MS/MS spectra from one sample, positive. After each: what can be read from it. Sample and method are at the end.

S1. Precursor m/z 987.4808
picco 85.0291 int. 301 (C4H5O2+)
picco 95.0860 int. 108 (C7H11+)
picco 109.1015 int. 85 (C8H13+)
picco 133.1015 int. 51 (C10H13+)
picco 135.1169 int. 83 (C10H15+)
picco 141.0184 int. 999 (C6H5O4+)
picco 149.1328 int. 110 (C11H17+)
picco 159.0287 int. 475 (C6H7O5+)
picco 163.1482 int. 49 (C12H19+)
picco 177.0395 int. 187 (C6H9O6+)
picco 177.1650 int. 55
picco 189.1638 int. 410 (C14H21+)
picco 201.1636 int. 101 (C15H21+)
picco 203.1790 int. 244 (C15H23+)
picco 205.1599 int. 62 (C14H21O+)
picco 207.1747 int. 122 (C14H23O+)
picco 215.1796 int. 88 (C16H23+)
picco 219.0491 int. 49 (C8H11O7+)
picco 219.1749 int. 50 (C15H23O+)
picco 235.1702 int. 182 (C15H23O2+)
picco 249.1840 int. 71 (C16H25O2+)
picco 261.1848 int. 157 (C17H25O2+)
picco 275.2013 int. 73 (C18H27O2+)
picco 289.2173 int. 82 (C19H29O2+)
picco 317.0504 int. 95 (C12H13O10+)
picco 329.0296 int. 49 (C16H9O8+)
picco 329.2467 int. 86 (C22H33O2+)
picco 334.0070 int. 136
picco 397.3115 int. 104 (C27H41O2+)
picco 409.3481 int. 248 (C29H45O+)
picco 437.3419 int. 865 (C30H45O2+)
picco 455.3498 int. 287
picco 567.3686 int. 49 (C35H51O6+)
picco 682.9429 int. 49
picco 746.2852 int. 71
picco 749.0225 int. 46
Assignment: C48H75O21+; most likely C48H74O21 as [M+H]+. No structure assigned. Likely class: Prenol lipids. tR 340 s.

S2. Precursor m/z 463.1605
picco 69.0343 int. 60 (C4H5O+)
picco 85.0291 int. 516 (C4H5O2+)
picco 87.0083 int. 44 (C3H3O3+)
picco 91.0547 int. 44 (C7H7+)
picco 97.0288 int. 88 (C5H5O2+)
picco 99.0442 int. 54 (C5H7O2+)
picco 103.0393 int. 217 (C4H7O3+)
picco 105.0185 int. 97 (C3H5O4+)
picco 105.0703 int. 925 (C8H9+)
picco 109.0289 int. 94 (C6H5O2+)
picco 127.0392 int. 320 (C6H7O3+)
picco 129.0186 int. 114 (C5H5O4+)
picco 137.0600 int. 100 (C8H9O2+)
picco 145.0492 int. 151 (C6H9O4+)
picco 147.0284 int. 137 (C5H7O5+)
picco 159.0293 int. 106 (C6H7O5+)
picco 161.0596 int. 168 (C10H9O2+)
picco 171.0287 int. 42 (C7H7O5+)
picco 179.0704 int. 60 (C10H11O3+)
picco 189.0398 int. 206 (C7H9O6+)
picco 215.1068 int. 999 (C14H15O2+)
picco 227.1069 int. 66 (C15H15O2+)
picco 231.0498 int. 45 (C9H11O7+)
picco 239.1068 int. 772 (C16H15O2+)
picco 251.1069 int. 52 (C17H15O2+)
picco 257.1172 int. 983 (C16H17O3+)
picco 265.1218 int. 41 (C18H17O2+)
picco 277.1230 int. 64 (C19H17O2+)
picco 281.1170 int. 412 (C18H17O3+)
picco 305.1179 int. 263 (C20H17O3+)
picco 323.1274 int. 440 (C20H19O4+)
picco 334.0477 int. 69
Assignment: C23H27O10+; most likely C23H26O10 as [M+H]+. No structure assigned. Likely class: Stilbenes. tR 350 s.
Possible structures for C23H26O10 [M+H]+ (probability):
- 0.19 O=C(O)CC(=O)OCC1OC(Oc2cc(O)cc(CCc3ccccc3)c2)C(O)C(O)C1O (in silico)
- 0.81 none of these

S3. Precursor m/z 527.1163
picco 271.0426 int. 54 (C9H12NaO8+)
picco 279.0628 int. 999 (C15H12NaO4+)
picco 334.0893 int. 49
picco 441.1177 int. 114
picco 483.1260 int. 101 (C23H24NaO10+ (loss of CO2))
picco 527.1140 int. 924 (C24H24NaO12+ (precursor))
Assignment: C24H24NaO12+; most likely C24H24O12 as [M+Na]+. No structure assigned. Likely class: Flavonoids. tR 361 s.
Possible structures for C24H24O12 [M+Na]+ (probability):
- 0.16 O=C(O)CC(=O)OCC1OC(Oc2cc(O)c3c(c2)OC(c2ccccc2)CC3=O)C(O)C(O)C1O (in silico)
- 0.84 none of these

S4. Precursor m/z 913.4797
picco 82.9131 int. 66
picco 85.0291 int. 153 (C4H5O2+)
picco 88.9792 int. 47
picco 95.0863 int. 75 (C7H11+)
picco 96.9001 int. 55
picco 109.1021 int. 71 (C8H13+)
picco 141.0184 int. 579 (C6H5O4+)
picco 159.0285 int. 305 (C6H7O5+)
picco 161.1334 int. 62 (C12H17+)
picco 177.1654 int. 55
picco 189.1640 int. 147 (C14H21+)
picco 201.1638 int. 187 (C15H21+)
picco 203.1796 int. 235 (C15H23+)
picco 215.1784 int. 53
picco 217.1629 int. 49
picco 217.1949 int. 148 (C16H25+)
picco 229.1960 int. 65 (C17H25+)
picco 243.2130 int. 64
picco 269.2268 int. 70 (C20H29+)
picco 334.0871 int. 75
picco 334.1270 int. 177 (C14H22O9+•)
picco 365.3217 int. 59 (C27H41+)
picco 376.9590 int. 53
picco 405.3521 int. 177 (C30H45+)
picco 423.3622 int. 999 (C30H47O+)
Assignment: Composition C46H73O18+; not identified further. tR 407 s.

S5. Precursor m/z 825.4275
picco 85.0291 int. 286 (C4H5O2+)
picco 95.0860 int. 143 (C7H11+)
picco 109.1013 int. 76 (C8H13+)
picco 135.1170 int. 117 (C10H15+)
picco 141.0184 int. 999 (C6H5O4+)
picco 147.1170 int. 43 (C11H15+)
picco 149.1328 int. 134 (C11H17+)
picco 159.0290 int. 483 (C6H7O5+)
picco 161.1326 int. 54 (C12H17+)
picco 163.1486 int. 42 (C12H19+)
picco 175.1483 int. 47 (C13H19+)
picco 177.0396 int. 126 (C6H9O6+)
picco 177.1643 int. 52 (C13H21+)
picco 189.1640 int. 306 (C14H21+)
picco 193.1587 int. 71 (C13H21O+)
picco 201.1637 int. 107 (C15H21+)
picco 203.1795 int. 142 (C15H23+)
picco 207.1746 int. 144 (C14H23O+)
picco 215.1805 int. 74 (C16H23+)
picco 235.1692 int. 191 (C15H23O2+)
picco 249.1853 int. 79 (C16H25O2+)
picco 261.1853 int. 180 (C17H25O2+)
picco 275.2004 int. 44 (C18H27O2+)
picco 289.2172 int. 73 (C19H29O2+)
picco 301.2163 int. 49 (C20H29O2+)
picco 317.0502 int. 80 (C12H13O10+)
picco 329.2477 int. 66 (C22H33O2+)
picco 343.2639 int. 51 (C23H35O2+)
picco 391.3359 int. 41 (C29H43+)
picco 397.3093 int. 103 (C27H41O2+)
picco 409.3466 int. 221 (C29H45O+)
picco 437.3418 int. 746 (C30H45O2+)
picco 455.3523 int. 378 (C30H47O3+)
Assignment: C42H65O16+; most likely C42H64O16 as [M+H]+. No structure assigned. Likely class: Prenol lipids. tR 413 s.

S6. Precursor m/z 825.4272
picco 85.0291 int. 345 (C4H5O2+)
picco 95.0860 int. 150 (C7H11+)
picco 107.0861 int. 64 (C8H11+)
picco 109.1015 int. 130 (C8H13+)
picco 121.1014 int. 63 (C9H13+)
picco 123.1172 int. 53 (C9H15+)
picco 135.1171 int. 108 (C10H15+)
picco 141.0183 int. 999 (C6H5O4+)
picco 149.1330 int. 141 (C11H17+)
picco 159.0288 int. 486 (C6H7O5+)
picco 161.1325 int. 48 (C12H17+)
picco 163.1482 int. 62 (C12H19+)
picco 175.1483 int. 97 (C13H19+)
picco 177.0395 int. 146 (C6H9O6+)
picco 177.1638 int. 73 (C13H21+)
picco 189.1640 int. 155 (C14H21+)
picco 201.1635 int. 121 (C15H21+)
picco 203.1798 int. 215 (C15H23+)
picco 207.1745 int. 56 (C14H23O+)
picco 215.1800 int. 124 (C16H23+)
picco 219.1741 int. 48 (C15H23O+)
picco 221.1547 int. 69 (C14H21O2+)
picco 221.1909 int. 64 (C15H25O+)
picco 229.1954 int. 54 (C17H25+)
picco 233.1899 int. 50 (C16H25O+)
picco 235.1693 int. 163 (C15H23O2+)
picco 249.1859 int. 53 (C16H25O2+)
picco 261.1846 int. 156 (C17H25O2+)
picco 275.2013 int. 68 (C18H27O2+)
picco 317.0507 int. 82 (C12H13O10+)
picco 329.2493 int. 55 (C22H33O2+)
picco 397.3099 int. 129 (C27H41O2+)
picco 409.3477 int. 206 (C29H45O+)
picco 425.3417 int. 101 (C29H45O2+)
picco 437.3417 int. 707 (C30H45O2+)
picco 455.3523 int. 587 (C30H47O3+)
Assignment: C42H65O16+; most likely C42H64O16 as [M+H]+. No structure assigned. Likely class: Prenol lipids. tR 438 s.

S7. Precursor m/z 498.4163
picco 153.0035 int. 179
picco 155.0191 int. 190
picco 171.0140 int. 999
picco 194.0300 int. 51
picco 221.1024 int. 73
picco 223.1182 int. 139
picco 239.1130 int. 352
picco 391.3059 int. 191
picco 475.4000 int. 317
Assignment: Unassigned. tR 473 s.

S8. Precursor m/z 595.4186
picco 67.0549 int. 8 (C5H7+)
picco 81.0703 int. 13 (C6H9+)
picco 93.0702 int. 8 (C7H9+)
picco 95.0858 int. 12 (C7H11+)
picco 109.1014 int. 9 (C8H13+)
picco 121.1011 int. 12 (C9H13+)
picco 159.1165 int. 8 (C12H15+)
picco 283.1518 int. 188 (C13H24NaO5+)
picco 313.2737 int. 18 (C19H37O3+)
picco 339.1778 int. 130 (C16H28NaO6+)
picco 539.4433 int. 8
picco 595.4157 int. 999 (C32H60NaO8+ (precursor))
Assignment: C32H60NaO8+; most likely C32H60O8 as [M+Na]+. No structure assigned. tR 501 s.

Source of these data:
Organism: Glycyrrhiza glabra
Acquired on: Orbitrap Fusion
Setting: botanical garden, adult live plants
Material: stem
Study: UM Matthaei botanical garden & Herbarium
